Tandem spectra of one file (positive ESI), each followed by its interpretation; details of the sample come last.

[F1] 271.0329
92.050 13 C6H6N+ from *c1ccc(N)cc1
108.045 16 C6H6NO+
116.029 4
156.012 100
157.015 5
271.032 49 precursor
Annotation: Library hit: sulfamethizole; C9H10N4O2S2; [M+H]+; Cc1nnc(NS(=O)(=O)c2ccc(N)cc2)s1. (Benzenoids > Benzene and substituted derivatives). Eluted at 2.5 min.

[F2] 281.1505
87.044 4 C4H7O2+
111.119 5
116.076 9
119.049 10 C8H7O+
123.086 5
125.133 7 C9H17+
136.076 100 C8H10NO+
137.074 9
149.127 4
170.137 9
182.081 4
183.085 4
183.146 7
184.106 4
191.071 6 C11H11O3+
192.061 5
193.931 5
226.950 6
235.149 6
236.154 7
238.934 6
239.891 7
242.891 4
245.094 6
247.818 4
263.239 6
264.126 7
275.150 7
276.919 7
281.148 27 precursor
Annotation: Ion C14H21N2O4+, likely [M+H]+ of C14H20N2O4; structure open. Likely class: Carboxylic acids and derivatives. (p = 0.90). Eluted at 1.3 min.

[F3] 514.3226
80.055 4
87.045 3
89.061 20
90.063 3
124.080 8
125.096 7 C8H13O+
133.087 16
134.090 3
155.098 4
171.100 3
177.113 13 C8H17O4+
188.104 3
189.112 3
197.120 8
199.132 3
215.129 100 C14H17NO+•
216.133 20
217.132 3
221.137 11 C10H21O5+
232.131 4 C14H18NO2+
235.121 2
243.152 4
259.155 12 C16H21NO2+•
303.179 16
347.204 6
348.210 3
386.262 3
391.230 3
396.323 4
399.259 3
479.286 31 C23H43O10+
480.284 11
497.300 30
498.301 10
511.278 3
514.325 42 precursor
Annotation: Composition C23H48NO11+; not identified further. (p = 0.95). Eluted at 3.8 min.

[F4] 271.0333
92.050 18
108.045 22 C6H6NO+
116.030 4
156.012 100
157.016 8
271.031 34 precursor
Annotation: sulfamethizole, C9H10N4O2S2, [M+H]+, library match (level 2). SMILES Cc1nnc(NS(=O)(=O)c2ccc(N)cc2)s1. Class: Benzene and substituted derivatives. Eluted at 2.5 min.

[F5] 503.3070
87.045 5 C4H7O2+
89.060 68 C4H9O2+ from *CCOCCO
90.063 3
131.070 4 C6H11O3+
133.087 100
134.090 7
175.097 4
177.113 59
178.118 5
219.125 2
221.139 17 C10H21O5+ from *CCOCCOCCOCCOCCO
265.165 8 C12H25O6+ from *CCOCCOCCOCCOCCOCCO
283.176 4
309.192 5
327.202 3 C14H31O8+ from *OCCOCCOCCOCCOCCOCCOCCO
353.216 3
371.232 2
415.256 5
459.280 7
503.308 99 precursor
Annotation: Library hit: undecaethylene glycol; C22H46O12; [M+H]+; C(COCCOCCOCCOCCOCCOCCOCCOCCO)OCCOCCO. (Organic oxygen compounds > Organooxygen compounds). Eluted at 2.8 min.

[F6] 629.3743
89.061 17
90.063 4
125.098 9
133.087 7
150.097 2
175.101 4
177.110 4
191.094 2
197.117 7 C11H17O3+
215.129 100 C11H19O4+
216.131 10
243.151 3
259.155 16 C13H23O5+
260.160 4
267.102 3
291.182 2
303.099 3
303.181 21 C15H27O6+
304.184 4
328.168 3
329.199 4
347.205 8 C17H31O7+
391.231 7 C19H35O8+
392.225 3
435.265 3
457.316 2
504.790 2
523.305 5
543.284 2
547.068 2
562.774 2
567.342 3
592.744 2
611.365 30 C29H55O13+
612.372 3
629.378 9 precursor
Annotation: Ion C29H57O14+, likely [M+H]+ of C29H56O14; structure open. (p = 0.96). Eluted at 3.9 min.
Chance of each structure for C29H56O14 [M+H]+: O=C(O)CCCCCCCC(=O)OCCOCCOCCOCCOCCOCCOCCOCCOCCOCCO (in silico), p=0.20 | other, p=0.80

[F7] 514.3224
80.055 6
89.060 60 C4H9O2+
124.082 13
125.098 7
133.087 57
144.075 10
146.095 6
155.100 8
166.094 6
172.108 6
177.114 27 C11H15NO+•
178.115 6
188.102 14
197.111 5
199.128 17
208.136 6
210.120 18
215.128 100 C11H19O4+
216.134 16
217.138 8
221.141 25 C13H19NO2+•
222.142 5
243.152 7
259.154 11 C13H23O5+
285.171 4
303.179 14
347.208 11
371.226 4 C16H35O9+
477.307 4
479.286 19 C23H43O10+
480.290 13
481.276 5
497.296 21 C23H45O11+
498.305 9
512.266 6
514.324 40 precursor
Annotation: Composition C23H48NO11+; not identified further. (p = 0.95). Eluted at 3.8 min.

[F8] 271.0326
92.050 15 C6H6N+ from *c1ccc(N)cc1
108.045 16
116.029 5
156.012 100
157.016 7
271.033 55 precursor
Annotation: Putatively sulfamethizole (C9H10N4O2S2, [M+H]+): Cc1nnc(NS(=O)(=O)c2ccc(N)cc2)s1. Compound class: Benzenoids / Benzene and substituted derivatives. Eluted at 2.6 min.

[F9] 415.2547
87.045 4 C4H7O2+
89.060 95 C4H9O2+ from *CCOCCO
90.064 3
131.071 3
133.087 100
134.090 5
175.097 3 C8H15O4+
177.113 52
178.116 4
221.139 16 C10H21O5+ from *CCOCCOCCOCCOCCO
239.149 2 C10H23O6+ from *OCCOCCOCCOCCOCCO
265.166 6
283.176 2 C12H27O7+ from *OCCOCCOCCOCCOCCOCCO
309.192 2 C14H29O7+ from *CCOCCOCCOCCOCCOCCOCCO
327.202 6 C14H31O8+ from *OCCOCCOCCOCCOCCOCCOCCO
371.228 8 C16H35O9+
415.255 95 precursor
Annotation: [M+H]+ of Nonaethylene glycol (C18H38O10); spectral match. OCCOCCOCCOCCOCCOCCOCCOCCOCCO. Compound class: Organic oxygen compounds > Organooxygen compounds. Eluted at 2.6 min.

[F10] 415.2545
87.045 3 C4H7O2+
89.060 75 C4H9O2+ from *CCOCCO
90.064 3
131.071 3
133.087 96
134.090 6
177.113 53
178.117 4
221.139 16 C10H21O5+ from *CCOCCOCCOCCOCCO
239.151 2
265.164 6 C12H25O6+ from *CCOCCOCCOCCOCCOCCO
283.175 3 C12H27O7+ from *OCCOCCOCCOCCOCCOCCO
309.191 3 C14H29O7+ from *CCOCCOCCOCCOCCOCCOCCO
327.202 6 C14H31O8+ from *OCCOCCOCCOCCOCCOCCOCCO
371.228 7 C16H35O9+
415.254 100 precursor
Annotation: Nonaethylene glycol, C18H38O10, [M+H]+, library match (level 2). SMILES OCCOCCOCCOCCOCCOCCOCCOCCOCCO. Class: Organooxygen compounds. Eluted at 2.6 min.

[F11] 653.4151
87.044 6 C4H7O2+
89.060 57
90.063 4
131.071 6 C6H11O3+
133.087 65
134.090 4
175.098 3
177.113 26
178.115 3
221.138 5
265.165 4
309.192 2
353.218 4
591.359 3
635.385 96
636.387 27
637.391 6
653.415 100 precursor
Annotation: Ion C33H62N2NaO7S+; neutral C33H62N2O7S, RDBE 4; structure open. Eluted at 3.0 min.

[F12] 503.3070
87.045 6
89.060 75 C4H9O2+ from *CCOCCO
90.064 3
131.071 5
133.087 99
134.090 8
175.098 5
177.113 60
178.116 5
219.124 2
221.140 19
222.143 2
239.150 2
265.165 9 C12H25O6+ from *CCOCCOCCOCCOCCOCCO
283.177 3
309.192 7
327.201 4 C14H31O8+ from *OCCOCCOCCOCCOCCOCCOCCO
353.217 3
371.231 3
397.242 2
415.254 5
459.280 6 C20H43O11+
460.287 2
503.307 100 precursor
Annotation: C22H46O12, seen as [M+H]+. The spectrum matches undecaethylene glycol, OCCOCCOCCOCCOCCOCCOCCOCCOCCOCCOCCO (MSI level 2). Belongs to Organooxygen compounds. Eluted at 2.8 min.

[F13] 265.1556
87.081 7 C5H11O+
93.059 9
103.056 7
104.045 7
118.065 7 C8H8N+
118.083 8
120.081 100 C8H10N+
121.084 13
129.105 13
149.098 6
160.083 8
167.981 5
177.115 4
178.057 5
189.068 5
197.051 6
203.110 9
219.151 6
220.097 6 C12H14NO3+
221.098 9
225.019 7
233.058 7
238.926 6
243.137 8
247.145 11
265.156 24 precursor
Annotation: Ion C14H21N2O3+, likely [M+H]+ of C14H20N2O3; structure open. Likely class: Carboxylic acids and derivatives. (p = 0.92). Eluted at 2.2 min.

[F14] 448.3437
128.071 8 C6H10NO2+
133.089 4
140.108 3
161.134 7
428.318 21
429.322 5
430.333 100 C27H44NO3+
431.339 32 C27H45NO3+•
432.336 5
446.324 4
448.343 4 precursor
Annotation: Composition C27H46NO4+; not identified further. Likely class: Steroids and steroid derivatives. (p = 1.00). Eluted at 3.9 min.

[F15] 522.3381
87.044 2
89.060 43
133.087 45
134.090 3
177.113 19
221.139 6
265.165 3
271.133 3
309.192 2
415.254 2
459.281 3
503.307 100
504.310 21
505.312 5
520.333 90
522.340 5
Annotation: No confident match or formula. Eluted at 2.8 min.

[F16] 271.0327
92.050 13 C6H6N+ from *c1ccc(N)cc1
108.045 18
116.028 4 C3H6N3S+
156.012 100 C6H6NO2S+ from *S(=O)(=O)c1ccc(N)cc1
157.015 7
158.009 2 C6H8NS2+
271.032 46 precursor
Annotation: C9H10N4O2S2, seen as [M+H]+. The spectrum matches sulfamethizole, Cc1nnc(NS(=O)(=O)c2ccc(N)cc2)s1 (MSI level 2). (Benzenoids / Benzene and substituted derivatives). Eluted at 2.5 min.

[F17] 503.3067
87.044 5 C4H7O2+
89.060 73 C4H9O2+ from *CCOCCO
90.064 3
131.070 4 C6H11O3+
133.087 96
134.090 7
175.098 4
177.113 59
178.116 6
221.139 20 C10H21O5+ from *CCOCCOCCOCCOCCO
222.142 3
239.149 2 C10H23O6+ from *OCCOCCOCCOCCOCCO
265.165 10 C12H25O6+ from *CCOCCOCCOCCOCCOCCO
283.176 3 C12H27O7+ from *OCCOCCOCCOCCOCCOCCO
309.192 6
327.202 4 C14H31O8+ from *OCCOCCOCCOCCOCCOCCOCCO
353.218 4
371.229 3
415.254 5
459.281 7 C20H43O11+
503.306 100 precursor
Annotation: [M+H]+, C22H46O12, OCCOCCOCCOCCOCCOCCOCCOCCOCCOCCOCCO, undecaethylene glycol [level 2]. Belongs to Organic oxygen compounds / Organooxygen compounds. Possibly an in-source product of F15. Eluted at 2.8 min.

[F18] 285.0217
80.051 2
92.050 20 C6H6N+
108.046 8
110.061 3 C6H8NO+
130.018 4
156.012 100 C6H6NO2S+
157.015 6
184.077 3
285.023 42 precursor
Annotation: C10H9ClN4O2S, [M+H]+: Sulfachloropyridazine or an isomer (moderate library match). Nc1ccc(S(=O)(=O)Nc2ccc(Cl)nn2)cc1 Alternative with the same formula: Sulfaclozine (Nc1ccc(S(=O)(=O)Nc2cncc(Cl)n2)cc1). Class: Benzene and substituted derivatives. Eluted at 2.8 min.

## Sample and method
Organism: Homo sapiens
Mass spectrometer: maXis impact HD
Method: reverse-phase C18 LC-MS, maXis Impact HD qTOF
Material: stool (fecal swab)
Extract: 90% ethanol-water
Study: American Gut Phase 1 - Metabolomics
